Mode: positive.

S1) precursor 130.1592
88.1119 100 C5H14N+ (loss of C3H6)
130.1591 89 C8H20N+ precursor
59.0597 22
60.0437 12
46.0636 9
89.1149 8
83.0607 7
60.0626 6
86.0986 4
85.0397 4
62.9990 3
Interpretation: The ion is C8H20N+. Likely class: Organonitrogen compounds. Confidence 0.99. RT = 1600 s

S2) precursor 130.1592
88.1119 100 C5H14N+ (loss of C3H6)
130.1598 56 C8H20N+ precursor
59.0600 18
46.0633 8
83.0602 5
60.0450 5
89.1143 4
86.0953 4
Interpretation: The ion is C8H20N+. Likely class: Organonitrogen compounds. Confidence 0.99. RT = 1599 s

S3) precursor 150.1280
150.1277 100 C10H16N+ precursor
135.1052 43 C9H13N+•
134.0964 34 C9H12N+ (loss of CH4)
107.0726 26 C7H9N+•
91.0550 12 C7H7+ (loss of C3H9N)
106.0643 11 C7H8N+ (loss of C3H8)
120.0793 11
108.8989 10
77.0383 9 C6H5+ (loss of C4H11N)
107.0851 9 C8H11+ (loss of C2H5N)
51.0237 8 C4H3+ (loss of C6H13N)
78.0417 7
80.0577 7
80.9481 6
122.0977 5
69.0333 5
79.0539 5 C6H7+ (loss of C4H9N)
64.9269 4
Interpretation: The ion is C10H16N+. Confidence 0.99. RT = 1608 s

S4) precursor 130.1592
88.1117 100 C5H14N+ (loss of C3H6)
130.1595 58 C8H20N+ precursor
46.0631 13
86.1008 7
89.1066 4
90.0085 4
87.1001 3
74.0971 3
Interpretation: The ion is C8H20N+. Likely class: Organonitrogen compounds. Confidence 1.00. RT = 1643 s

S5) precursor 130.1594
88.1122 100 C5H14N+ (loss of C3H6)
130.1596 70 C8H20N+ precursor
60.0436 19
59.0598 17
46.0639 9
86.0951 8
83.0601 5
89.1147 4
Interpretation: The ion is C8H20N+. Likely class: Organonitrogen compounds. Confidence 0.99. RT = 1626 s

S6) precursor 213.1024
213.1023 100 C13H13N2O+ precursor
169.0758 56 C11H9N2+ (loss of C2H4O)
170.0834 53 C11H10N2+•
198.0789 43 C12H10N2O+•
155.0605 17 C10H7N2+ (loss of C3H6O)
171.0852 16
168.0684 8 C11H8N2+•
144.0683 7
93.0567 6 C6H7N+•
128.0523 5
71.0482 4
115.0541 4 C9H7+ (loss of C4H6N2O)
170.1970 4
118.0551 4
127.0331 4
199.0837 4
95.0738 3
130.9650 3
Interpretation: Formula C13H12N2O, ion [M+H]+. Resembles Harmine (c1(C)nccc2c1[nH]c1cc(OC)ccc12) but not peak for peak; possibly an isomer. Compound class: Alkaloids and derivatives / Harmala alkaloids. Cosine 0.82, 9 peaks. RT = 1629 s

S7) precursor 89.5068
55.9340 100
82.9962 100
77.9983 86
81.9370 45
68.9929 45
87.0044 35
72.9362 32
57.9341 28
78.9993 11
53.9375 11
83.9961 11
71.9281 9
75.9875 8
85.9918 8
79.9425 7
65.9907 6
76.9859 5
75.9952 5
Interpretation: Unassigned. RT = 1647 s

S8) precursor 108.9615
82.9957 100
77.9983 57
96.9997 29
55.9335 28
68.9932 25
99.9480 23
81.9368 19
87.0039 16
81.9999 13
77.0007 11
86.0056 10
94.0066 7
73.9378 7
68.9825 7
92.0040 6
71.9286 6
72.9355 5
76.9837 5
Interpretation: No confident match or formula. RT = 1656 s

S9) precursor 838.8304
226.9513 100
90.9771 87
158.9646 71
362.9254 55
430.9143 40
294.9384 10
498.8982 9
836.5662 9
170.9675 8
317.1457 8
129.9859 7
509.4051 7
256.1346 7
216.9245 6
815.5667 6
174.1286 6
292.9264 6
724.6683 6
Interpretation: No annotation. RT = 1641 s

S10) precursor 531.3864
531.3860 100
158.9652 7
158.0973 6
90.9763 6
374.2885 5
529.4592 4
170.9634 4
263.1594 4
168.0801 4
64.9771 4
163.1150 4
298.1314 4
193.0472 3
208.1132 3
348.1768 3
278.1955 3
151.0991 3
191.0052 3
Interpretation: No confident match or formula. RT = 1595 s

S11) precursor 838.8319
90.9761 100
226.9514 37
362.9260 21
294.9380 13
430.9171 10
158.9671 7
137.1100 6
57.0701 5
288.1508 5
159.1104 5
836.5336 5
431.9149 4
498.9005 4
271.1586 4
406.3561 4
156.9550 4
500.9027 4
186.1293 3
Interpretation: Unknown. RT = 1606 s

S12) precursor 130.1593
88.1121 100 C5H14N+ (loss of C3H6)
130.1592 48 C8H20N+ precursor
59.0604 13
46.0649 10 C2H8N+ (loss of C6H12)
57.0700 5 C4H9+ (loss of C4H11N)
60.0447 5
86.0964 4
83.0608 4
Interpretation: The ion is C8H20N+. Likely class: Organonitrogen compounds. Confidence 1.00. RT = 1613 s

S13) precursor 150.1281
150.1288 100 C10H16N+ precursor
135.1045 43 C9H13N+•
134.0961 15 C9H12N+ (loss of CH4)
93.0556 13
105.0449 12
122.0956 9 C8H12N+ (loss of C2H4)
107.0723 9 C7H9N+•
91.0543 8 C7H7+ (loss of C3H9N)
77.0397 8
119.0739 8
120.0832 7
92.0493 7 C6H6N+ (loss of C4H10)
148.1105 6
108.9000 6
121.0864 4
65.0383 4 C5H5+ (loss of C5H11N)
Interpretation: The ion is C10H16N+. Confidence 0.91. RT = 1621 s

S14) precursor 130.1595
88.1114 100 C5H14N+ (loss of C3H6)
130.1592 85 C8H20N+ precursor
59.0600 40
60.0440 15
57.0699 10 C4H9+ (loss of C4H11N)
46.0642 9 C2H8N+ (loss of C6H12)
83.0594 7
74.0946 7
89.1160 6
86.0956 5 C5H12N+ (loss of C3H8)
90.0104 5
61.0466 3
Interpretation: The ion is C8H20N+. Confidence 0.99. RT = 1627 s

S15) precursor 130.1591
88.1117 100 C5H14N+ (loss of C3H6)
130.1594 70 C8H20N+ precursor
59.0604 29
46.0640 24
60.0440 9
89.1150 8
57.0688 7
83.0611 7
86.0960 5 C5H12N+ (loss of C3H8)
85.0422 4
84.0819 3
Interpretation: The ion is C8H20N+. Likely class: Organonitrogen compounds. Confidence 0.99. RT = 1625 s

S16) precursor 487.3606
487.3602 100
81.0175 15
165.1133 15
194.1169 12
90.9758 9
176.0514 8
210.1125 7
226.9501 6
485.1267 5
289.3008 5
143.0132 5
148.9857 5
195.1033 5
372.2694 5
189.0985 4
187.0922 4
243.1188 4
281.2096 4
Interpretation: Unassigned. RT = 1640 s

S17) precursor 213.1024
213.1018 100 C13H13N2O+ precursor
169.0755 78 C11H9N2+ (loss of C2H4O)
170.0835 39 C11H10N2+•
198.0787 32 C12H10N2O+•
144.0815 13 C10H10N+ (loss of C3H3NO)
142.0637 10
143.0675 6
120.0797 6
155.0619 6
55.0543 5
56.0496 5
128.0488 4 C9H6N+ (loss of C4H7NO)
199.0812 4
168.0690 3
115.0606 3
153.0488 3
140.0521 2
Interpretation: [M+H]+, C13H12N2O, COc1ccc2c(c1)[nH]c1c(C)nccc12, Harmine [level 2]. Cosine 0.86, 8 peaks. RT = 1604 s

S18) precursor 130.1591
88.1117 100 C5H14N+ (loss of C3H6)
130.1597 62 C8H20N+ precursor
59.0593 20
60.0444 17
83.0601 8
46.0636 6
84.0796 5
89.1148 5
57.0693 3
87.0545 3
84.0623 3
Interpretation: The ion is C8H20N+. Likely class: Organonitrogen compounds. Confidence 0.99. RT = 1638 s

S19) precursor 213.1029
213.1030 100 C13H13N2O+ precursor
170.0837 58 C11H10N2+•
169.0759 57 C11H9N2+ (loss of C2H4O)
198.0800 42 C12H10N2O+•
115.0553 7 C9H7+ (loss of C4H6N2O)
144.0660 7
118.0658 6 C8H8N+ (loss of C5H5NO)
145.0691 6
152.0468 5
117.0549 5
155.0587 5
66.0343 4
67.0541 4
181.0921 4
85.1016 4
93.0562 4
128.0493 4 C9H6N+ (loss of C4H7NO)
144.0787 4
Interpretation: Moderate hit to Harmine, c1c(OC)ccc2c1[nH]c1c(C)nccc12; C13H12N2O as [M+H]+. The formula is firmer than the structure. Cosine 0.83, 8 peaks. RT = 1642 s

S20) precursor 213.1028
213.1031 100 C13H13N2O+ precursor
169.0769 62 C11H9N2+ (loss of C2H4O)
170.0837 40 C11H10N2+•
198.0794 25 C12H10N2O+•
155.0618 14
171.0872 9
144.0796 7
128.0492 5
79.0539 3
118.0652 3 C8H8N+ (loss of C5H5NO)
185.1169 3
93.0583 3
179.1002 3
143.0738 2
81.0682 2
142.0666 2
181.0878 2
199.0794 2
Interpretation: Level 2: Harmine | C13H12N2O | [M+H]+ | O(C)c1ccc2c(c1)[nH]c1c(C)nccc12. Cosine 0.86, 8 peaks. RT = 1590 s

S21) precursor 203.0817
185.0709 100 C11H9N2O+ (loss of H2O)
203.0809 55 C11H11N2O2+ precursor
119.9322 14
117.0572 14 C8H7N+•
117.9341 13
143.9990 11
97.9913 10
142.0668 10
169.9385 10
184.0632 9
62.0599 9
129.0551 8
114.9708 7
129.0456 7 C8H5N2+ (loss of C3H6O2)
154.0393 7
140.0473 7
84.9600 7
170.9071 7
Interpretation: Likely formula C11H10N2O2 ([M+H]+, ion C11H11N2O2+). Confidence 0.93. RT = 1653 s.
Ranked candidates for C11H10N2O2 [M+H]+: Vasicinone, O=c1c2ccccc2nc2n1CCC2O 43%; 8-(1-hydroxyethenyl)-6-methyl-3H-quinazolin-4-one, C=C(O)c1cc(C)cc2c(=O)[nH]cnc12 17%; 5-methyl-3-pyridin-3-yl-1H-pyrrole-2-carboxylic acid, Cc1cc(-c2cccnc2)c(C(=O)O)[nH]1 7%; other 33%

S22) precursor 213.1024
213.1024 100 C13H13N2O+ precursor
169.0763 44 C11H9N2+ (loss of C2H4O)
170.0834 40 C11H10N2+•
198.0784 33 C12H10N2O+•
168.0688 6 C11H8N2+•
155.0596 6 C10H7N2+ (loss of C3H6O)
128.0499 5 C9H6N+ (loss of C4H7NO)
144.0827 5
143.0620 5
166.0522 4
126.0332 3
127.0422 3
143.0729 3
183.0905 3
77.0374 3
144.0703 3
140.0491 2
57.0688 2
Interpretation: [M+H]+ of C13H12N2O. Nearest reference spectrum Harmine, c1c(OC)ccc2c1[nH]c1c(C)nccc12; the fit is partial, so an isomer is as likely. Belongs to Alkaloids and derivatives / Harmala alkaloids. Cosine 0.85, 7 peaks. RT = 1616 s

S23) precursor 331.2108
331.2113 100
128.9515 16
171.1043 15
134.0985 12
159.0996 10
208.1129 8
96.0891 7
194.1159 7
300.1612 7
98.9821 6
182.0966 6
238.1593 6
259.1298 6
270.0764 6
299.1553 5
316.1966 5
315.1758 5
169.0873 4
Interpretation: No confident match or formula. RT = 1637 s

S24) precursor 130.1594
88.1116 100 C5H14N+ (loss of C3H6)
130.1593 73 C8H20N+ precursor
59.0599 22
46.0641 16
60.0438 14
83.0595 11
86.0961 7 C5H12N+ (loss of C3H8)
89.1164 4
57.0706 4
74.0976 3
Interpretation: The ion is C8H20N+. Confidence 0.99. RT = 1600 s

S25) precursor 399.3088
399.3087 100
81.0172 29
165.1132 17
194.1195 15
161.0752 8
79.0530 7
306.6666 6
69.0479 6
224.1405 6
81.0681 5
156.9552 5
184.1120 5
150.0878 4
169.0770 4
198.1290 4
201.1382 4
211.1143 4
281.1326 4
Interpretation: Not annotated. RT = 1607 s

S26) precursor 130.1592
88.1118 100 C5H14N+ (loss of C3H6)
130.1598 80 C8H20N+ precursor
46.0646 20 C2H8N+ (loss of C6H12)
59.0600 14
60.0438 12
89.1139 8
83.0592 4
57.0673 4
Interpretation: The ion is C8H20N+. Likely class: Organonitrogen compounds. Confidence 0.99. RT = 1639 s

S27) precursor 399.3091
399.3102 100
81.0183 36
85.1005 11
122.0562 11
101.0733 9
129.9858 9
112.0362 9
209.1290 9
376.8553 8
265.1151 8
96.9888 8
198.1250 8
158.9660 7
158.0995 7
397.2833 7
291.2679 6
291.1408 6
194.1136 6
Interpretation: No confident match or formula. RT = 1607 s

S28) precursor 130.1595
88.1120 100 C5H14N+ (loss of C3H6)
130.1595 71 C8H20N+ precursor
59.0600 19
46.0643 13 C2H8N+ (loss of C6H12)
60.0436 10
74.0954 7
83.0603 7
57.0696 5 C4H9+ (loss of C4H11N)
89.1161 5
101.0729 3
Interpretation: The ion is C8H20N+. Likely class: Organonitrogen compounds. Confidence 0.99. RT = 1614 s

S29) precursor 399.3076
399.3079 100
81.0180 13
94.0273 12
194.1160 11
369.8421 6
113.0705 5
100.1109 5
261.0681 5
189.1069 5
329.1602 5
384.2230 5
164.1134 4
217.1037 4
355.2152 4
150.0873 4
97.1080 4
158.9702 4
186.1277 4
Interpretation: Unassigned. RT = 1619 s

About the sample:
Organism: Pseudomonas aeruginosa
Mass spectrometer: timsTOF Pro
Preparation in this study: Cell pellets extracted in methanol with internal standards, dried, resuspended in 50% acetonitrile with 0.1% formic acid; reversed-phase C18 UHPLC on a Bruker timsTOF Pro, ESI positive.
Time: grown to OD600 about 2
Extract: methanol
Material: bacterial cell pellet
Method: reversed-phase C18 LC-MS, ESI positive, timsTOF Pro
Strain: isolate Psae1837
Medium: LB medium
Title: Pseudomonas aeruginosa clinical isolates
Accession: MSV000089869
